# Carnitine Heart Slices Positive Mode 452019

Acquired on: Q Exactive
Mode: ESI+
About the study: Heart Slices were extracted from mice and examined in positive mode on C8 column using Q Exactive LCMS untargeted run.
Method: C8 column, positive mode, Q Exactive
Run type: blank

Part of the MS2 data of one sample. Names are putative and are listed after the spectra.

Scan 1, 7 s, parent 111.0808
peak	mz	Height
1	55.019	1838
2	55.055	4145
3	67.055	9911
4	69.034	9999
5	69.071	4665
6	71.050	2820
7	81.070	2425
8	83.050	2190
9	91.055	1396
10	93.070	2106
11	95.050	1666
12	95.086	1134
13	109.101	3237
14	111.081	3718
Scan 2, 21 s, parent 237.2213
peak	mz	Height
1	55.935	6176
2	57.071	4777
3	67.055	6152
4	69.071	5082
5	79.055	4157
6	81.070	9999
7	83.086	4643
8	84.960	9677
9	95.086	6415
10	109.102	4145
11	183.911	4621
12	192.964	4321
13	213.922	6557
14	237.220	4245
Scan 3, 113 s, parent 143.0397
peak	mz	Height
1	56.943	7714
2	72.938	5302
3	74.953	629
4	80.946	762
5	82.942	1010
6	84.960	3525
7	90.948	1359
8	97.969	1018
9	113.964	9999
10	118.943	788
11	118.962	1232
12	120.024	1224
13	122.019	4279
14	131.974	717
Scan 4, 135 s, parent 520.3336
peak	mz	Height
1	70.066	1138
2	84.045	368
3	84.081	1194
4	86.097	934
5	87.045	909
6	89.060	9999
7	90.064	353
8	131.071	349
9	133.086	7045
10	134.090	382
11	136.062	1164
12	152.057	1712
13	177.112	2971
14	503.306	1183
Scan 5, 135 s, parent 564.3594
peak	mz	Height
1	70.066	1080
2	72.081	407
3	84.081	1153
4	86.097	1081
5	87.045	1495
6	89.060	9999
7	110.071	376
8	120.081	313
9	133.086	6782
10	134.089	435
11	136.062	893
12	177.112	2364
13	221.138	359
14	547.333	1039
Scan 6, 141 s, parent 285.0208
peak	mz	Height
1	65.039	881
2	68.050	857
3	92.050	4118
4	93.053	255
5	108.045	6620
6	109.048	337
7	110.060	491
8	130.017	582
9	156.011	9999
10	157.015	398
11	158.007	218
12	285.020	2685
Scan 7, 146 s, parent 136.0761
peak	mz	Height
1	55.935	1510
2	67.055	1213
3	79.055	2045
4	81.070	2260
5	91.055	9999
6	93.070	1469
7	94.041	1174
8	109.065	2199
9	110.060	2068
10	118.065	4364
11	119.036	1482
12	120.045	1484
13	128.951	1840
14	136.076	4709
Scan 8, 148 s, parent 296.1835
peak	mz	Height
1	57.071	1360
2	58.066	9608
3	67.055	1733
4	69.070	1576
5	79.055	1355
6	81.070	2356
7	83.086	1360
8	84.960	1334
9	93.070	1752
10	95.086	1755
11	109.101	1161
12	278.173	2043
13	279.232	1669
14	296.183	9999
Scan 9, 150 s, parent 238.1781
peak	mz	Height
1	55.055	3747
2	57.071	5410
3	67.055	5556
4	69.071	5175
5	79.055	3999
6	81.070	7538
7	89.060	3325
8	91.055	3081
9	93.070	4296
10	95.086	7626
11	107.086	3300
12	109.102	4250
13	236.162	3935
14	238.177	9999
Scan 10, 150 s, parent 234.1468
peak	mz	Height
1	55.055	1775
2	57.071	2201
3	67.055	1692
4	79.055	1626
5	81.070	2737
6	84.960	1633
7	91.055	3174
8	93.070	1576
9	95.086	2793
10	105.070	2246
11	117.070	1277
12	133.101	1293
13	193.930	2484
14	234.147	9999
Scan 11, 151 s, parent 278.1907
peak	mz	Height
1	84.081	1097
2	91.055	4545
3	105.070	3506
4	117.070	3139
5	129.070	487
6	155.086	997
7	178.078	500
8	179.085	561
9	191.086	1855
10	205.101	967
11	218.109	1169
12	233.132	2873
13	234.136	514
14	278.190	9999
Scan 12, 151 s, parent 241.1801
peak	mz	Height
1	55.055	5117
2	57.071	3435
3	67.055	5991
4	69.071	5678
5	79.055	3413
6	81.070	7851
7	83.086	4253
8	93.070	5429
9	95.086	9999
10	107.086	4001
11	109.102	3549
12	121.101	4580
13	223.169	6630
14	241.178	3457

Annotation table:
1 (111.0808): Composition C7H11O+; not identified further.
Assigned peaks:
55.019 C3H3O+ (C4H8 lost)
55.055 C4H7+ (C3H4O lost)
67.055 C5H7+ (C2H4O lost)
69.034 C4H5O+ (C3H6 lost)
69.071 C5H9+ (C2H2O lost)
71.050 C4H7O+ (C3H4 lost)
81.070 C6H9+ (CH2O lost)
83.050 C5H7O+ (C2H4 lost)
93.070 C7H9+ (H2O lost)
95.050 C6H7O+ (CH4 lost)
111.081 C7H11O+ precursor
2 (237.2213): Composition C16H29O+; not identified further.
Assigned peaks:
57.071 C4H9+
67.055 C5H7+
69.071 C5H9+
79.055 C6H7+
81.070 C6H9+
83.086 C6H11+
95.086 C7H11+
109.102 C8H13+
237.220 C16H29O+ precursor
3 (143.0397): Unknown.
4 (520.3336): Composition C22H50NO12+; not identified further. Likely class: Organooxygen compounds.
Assigned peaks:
87.045 C4H7O2+
89.060 C4H9O2+
133.086 C6H13O3+
152.057 C4H10NO5+
177.112 C8H17O4+
503.306 C22H47O12+ (NH3 lost)
5 (564.3594): Composition C24H54NO13+; not identified further. Likely class: Organooxygen compounds.
Assigned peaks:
87.045 C4H7O2+
89.060 C4H9O2+
133.086 C6H13O3+
177.112 C8H17O4+
547.333 C24H51O13+ (NH3 lost)
6 (285.0208): Level 2: Sulfachloropyridazine | C10H9ClN4O2S | [M+H]+ | Nc1ccc(S(=O)(=O)Nc2ccc(Cl)nn2)cc1. (Benzene and substituted derivatives).
Assigned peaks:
65.039 C5H5+
68.050 C4H6N+
92.050 C6H6N+ (*c1ccc(N)cc1)
108.045 C6H6NO+
110.060 C6H8NO+
130.017 C4H5ClN3+ (*Nc1ccc(Cl)nn1)
156.011 C6H6NO2S+ (*S(=O)(=O)c1ccc(N)cc1)
285.020 C10H10ClN4O2S+ precursor
7 (136.0761): Composition C8H10NO+; not identified further.
Assigned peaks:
67.055 C5H7+ (C3H3NO lost)
79.055 C6H7+ (C2H3NO lost)
81.070 C6H9+ (C2HNO lost)
91.055 C7H7+ (CH3NO lost)
93.070 C7H9+ (HNCO lost)
94.041 C6H6O+•
109.065 C7H9O+ (HCN lost)
110.060 C6H8NO+ (C2H2 lost)
118.065 C8H8N+ (H2O lost)
120.045 C7H6NO+ (CH4 lost)
136.076 C8H10NO+ precursor
8 (296.1835): Composition C14H27NNaO4+; not identified further. Another ion of the same compound would help confirm this.
Assigned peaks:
57.071 C4H9+
58.066 C3H8N+
67.055 C5H7+
69.070 C5H9+
79.055 C6H7+
81.070 C6H9+
83.086 C6H11+
93.070 C7H9+
95.086 C7H11+
109.101 C8H13+
278.173 C14H25NNaO3+ (H2O lost)
296.183 C14H27NNaO4+ precursor
9 (238.1781): Composition C12H25NNaO2+; not identified further. Another ion of the same compound would help confirm this.
Assigned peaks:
55.055 C4H7+
57.071 C4H9+
67.055 C5H7+
69.071 C5H9+
79.055 C6H7+
81.070 C6H9+
91.055 C7H7+
93.070 C7H9+
95.086 C7H11+
107.086 C8H11+
109.102 C8H13+
238.177 C12H25NNaO2+ precursor
10 (234.1468): Composition C12H21NNaO2+; not identified further. Another ion of the same compound would help confirm this.
Assigned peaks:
55.055 C4H7+
57.071 C4H9+
67.055 C5H7+
79.055 C6H7+
81.070 C6H9+
91.055 C7H7+
93.070 C7H9+
95.086 C7H11+
105.070 C8H9+
117.070 C9H9+
133.101 C10H13+
234.147 C12H21NNaO2+ precursor
11 (278.1907): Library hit: Amitriptyline; C20H23N; [M+H]+; CN(C)CCC=C1c2ccccc2CCc2ccccc21. (Dibenzocycloheptenes).
Assigned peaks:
84.081 C5H10N+
91.055 C7H7+ benzyl/tropylium
105.070 C8H9+
117.070 C9H9+
129.070 C10H9+
155.086 C12H11+
178.078 C14H10+•
179.085 C14H11+ (C6H13N lost)
191.086 C15H11+ (C5H13N lost)
205.101 C16H13+ (*C=C1c2ccccc2CCc2ccccc21)
218.109 C17H14+•
233.132 C18H17+ (C2H7N lost)
278.190 C20H24N+ precursor
12 (241.1801): Composition C14H25O3+; not identified further.
Assigned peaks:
55.055 C4H7+
57.071 C4H9+
67.055 C5H7+
69.071 C5H9+
79.055 C6H7+
81.070 C6H9+
83.086 C6H11+
93.070 C7H9+
95.086 C7H11+
107.086 C8H11+
109.102 C8H13+
121.101 C9H13+
223.169 C14H23O2+ (H2O lost)
241.178 C14H25O3+ precursor
